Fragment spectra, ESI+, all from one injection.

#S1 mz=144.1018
144.102 (999, C7H14NO2+ precursor), 85.028 (643, C4H5O2+), 84.960 (108), 84.081 (55, C5H10N+), 58.065 (48, C3H8N+), 129.078 (35), 102.970 (23), 135.007 (21), 116.997 (21), 60.081 (15), 98.986 (15), 59.073 (14), 120.981 (11), 56.965 (10), 98.096 (9), 98.060 (9), 57.034 (9), 113.029 (9), 126.037 (8)
Assignment: The ion is C7H14NO2+. Elutes at 16 s.
Ranked candidates for C7H14NO2 [M]+: 4-(trimethylammonio)but-2-enoate, C[N+](C)(C)CC=CC(=O)O (49%); none of these (51%)

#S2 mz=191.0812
191.081 (999, C10H11N2O2+ precursor), 173.071 (681, C10H9N2O+), 162.055 (619, C9H8NO2+), 58.065 (288), 146.060 (239, C9H8NO+), 102.055 (236, C4H8NO2+), 174.055 (209, C10H8NO2+), 103.058 (190), 116.070 (134), 87.044 (87, C4H7O2+), 150.054 (52, C8H8NO2+), 56.050 (44, C3H6N+), 160.060 (36), 145.097 (33), 174.075 (32), 132.065 (27), 86.061 (26), 94.065 (26), 110.061 (23), 158.998 (21), 82.072 (21), 63.967 (18)
Assignment: The ion is C10H11N2O2+. Elutes at 32 s.

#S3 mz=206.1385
76.076 (999, C3H10NO+), 206.138 (600, C9H20NO4+ precursor), 188.128 (346, C9H18NO3+), 102.055 (247, C4H8NO2+), 170.117 (164, C9H16NO2+), 58.065 (138, C3H8N+), 74.024 (121, C2H4NO2+), 175.032 (81), 103.075 (72, C5H11O2+), 85.065 (58, C5H9O+), 95.049 (54, C6H7O+), 59.049 (33, C3H7O+), 69.070 (20, C5H9+), 85.028 (16), 130.050 (14), 166.026 (13), 72.081 (13), 67.055 (12, C5H7+), 57.070 (12, C4H9+), 84.045 (11, C4H6NO+), 77.079 (11), 152.107 (11, C9H14NO+)
Assignment: C9H19NO4, seen as [M+H]+. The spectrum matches Dexpanthenol, CC(C)(CO)C(O)C(=O)NCCCO (MSI level 2). A positional isomer or stereoisomer could give the same spectrum. Compound class: Fatty Acyls. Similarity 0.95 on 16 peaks. Elutes at 33 s.

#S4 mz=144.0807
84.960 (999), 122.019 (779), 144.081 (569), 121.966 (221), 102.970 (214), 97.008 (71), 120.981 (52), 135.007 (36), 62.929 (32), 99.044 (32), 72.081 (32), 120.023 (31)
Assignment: No confident match or formula. Elutes at 96 s.

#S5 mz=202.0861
160.076 (999, C10H10NO+), 202.086 (751, C12H12NO2+ precursor), 158.096 (360, C11H12N+), 132.081 (223, C9H10N+), 184.076 (157, C12H10NO+), 157.088 (89), 143.073 (53), 156.081 (46, C11H10N+), 161.079 (43), 158.059 (13), 159.100 (13)
Assignment: The ion is C12H12NO2+. Elutes at 139 s.

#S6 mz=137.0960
137.096 (999, C9H13O+ precursor), 109.065 (221, C7H9O+), 119.085 (216, C9H11+), 91.054 (206, C7H7+), 109.101 (180, C8H13+), 81.070 (117, C6H9+), 67.055 (99, C5H7+), 93.070 (94, C7H9+), 95.085 (82, C7H11+), 96.045 (72), 95.049 (54, C6H7O+), 114.971 (52), 56.965 (51), 131.093 (50)
Assignment: The ion is C9H13O+. Elutes at 148 s.

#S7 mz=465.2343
86.096 (999, C5H12N+), 120.080 (482, C8H10N+), 263.102 (319, C13H15N2O4+), 203.140 (150, C9H19N2O3+), 235.107 (127, C12H15N2O3+), 217.097 (97, C12H13N2O2+), 201.123 (82, C9H17N2O3+), 75.039 (62), 55.930 (54)
Assignment: Ion C22H33N4O7+, likely [M+H]+ of C22H32N4O7; structure open. Likely class: Polypeptides. Elutes at 173 s.
Ranked candidates for C22H32N4O7 [M+H]+: CC(C)CC(NC(=O)C(CC(=O)O)NC(=O)C(N)Cc1ccccc1)C(=O)NC(C)C(=O)O (in silico) (16%); CCC(C)C(NC(=O)C(CC(=O)O)NC(=O)C(N)Cc1ccccc1)C(=O)NC(C)C(=O)O (in silico) (4%); none of these (80%)

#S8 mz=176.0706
130.065 (999, C9H8N+), 176.071 (201, C10H10NO2+ precursor), 111.968 (46), 102.055 (44), 85.866 (42), 73.029 (40), 91.032 (39), 119.129 (39), 91.930 (37)
Assignment: Ion C10H10NO2+, likely [M+H]+ of C10H9NO2; structure open. Elutes at 193 s.
Ranked candidates for C10H9NO2 [M+H]+: Indole-3-acetic acid, O=C(O)Cc1c[nH]c2ccccc12 (26%); none of these (74%)

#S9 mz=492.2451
246.123 (999, C13H16N3O2+), 274.118 (814, C14H16N3O3+), 115.050 (772, C4H7N2O2+), 187.086 (757, C11H11N2O+), 132.081 (664, C9H10N+), 130.065 (485, C9H8N+), 219.134 (425, C9H19N2O4+), 201.122 (395, C9H17N2O3+), 60.045 (336, C2H6NO+), 159.092 (286, C10H11N2+), 173.129 (213, C8H17N2O2+), 132.101 (82, C6H14NO2+), 201.105 (65), 86.096 (65, C5H12N+), 247.126 (64), 183.092 (64, C12H11N2+), 244.093 (63, C9H14N3O5+), 85.040 (60, C3H5N2O+), 101.939 (41), 72.889 (34), 54.015 (34), 54.074 (30)
Assignment: Ion C23H34N5O7+, likely [M+H]+ of C23H33N5O7; structure open. Likely class: Polypeptides. Elutes at 193 s.
Ranked candidates for C23H33N5O7 [M+H]+: CC(C)CC(NC(=O)C(CO)NC(=O)C(Cc1c[nH]c2ccccc12)NC(=O)C(N)CO)C(=O)O (in silico) (11%); CCC(C)C(NC(=O)C(CO)NC(=O)C(Cc1c[nH]c2ccccc12)NC(=O)C(N)CO)C(=O)O (in silico) (4%); none of these (85%)

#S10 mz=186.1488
186.148 (999, C10H20NO2+ precursor), 154.122 (873, C9H16NO+), 109.101 (387, C8H13+), 88.022 (249), 56.050 (143, C3H6N+), 67.054 (141, C5H7+), 95.085 (114, C7H11+), 91.054 (103, C7H7+), 119.086 (94, C9H11+), 175.031 (88), 69.070 (73, C5H9+), 137.096 (62, C9H13O+)
Assignment: The ion is C10H20NO2+. Elutes at 200 s.

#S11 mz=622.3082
72.081 (999, C4H10N+), 120.081 (930, C8H10N+), 229.118 (843, C10H17N2O4+), 201.123 (692, C9H17N2O3+), 263.103 (567, C13H15N2O4+), 86.096 (234, C5H12N+), 247.129 (121, C10H19N2O5+), 102.055 (118, C4H8NO2+), 235.107 (110, C12H15N2O3+), 217.098 (93), 229.139 (80), 394.194 (77, C14H28N5O8+), 132.102 (74, C6H14NO2+), 583.754 (68), 376.185 (59, C19H26N3O5+), 191.119 (58), 394.444 (57), 146.871 (51), 110.054 (51), 61.999 (48)
Assignment: Ion C29H44N5O10+, likely [M+H]+ of C29H43N5O10; structure open. Likely class: Carboxylic acids and derivatives. Elutes at 202 s.

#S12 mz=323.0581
123.044 (999, C7H7O2+), 133.064 (600, C9H9O+), 107.049 (329, C7H7O+), 131.049 (72, C9H7O+), 187.006 (64, C7H7O4S+), 247.828 (58), 104.912 (52), 158.987 (52)
Assignment: Ion C15H15O6S+, likely [M+H]+ of C15H14O6S; structure open. Elutes at 205 s.
Ranked candidates for C15H14O6S [M+H]+: O=S(=O)(O)Oc1ccc(C2COc3cc(O)ccc3C2)cc1 (31%); none of these (69%)

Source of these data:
Source: Mus musculus
Acquired on: Q Exactive
Run details: latitude and longitude as deposited: 40.10 N, 107.25 W; strain: C57BL/6N; material: blood plasma; social defeat: no (home cage control); time: day 64; setting: chronic disruption of rhythms; method: C18 reverse phase, positive mode, Q Exactive; treatment: vehicle (borate-buffered saline)
Dataset: ONR Primary - plasma
Keywords: GNPS, sleep, metabolomics
MassIVE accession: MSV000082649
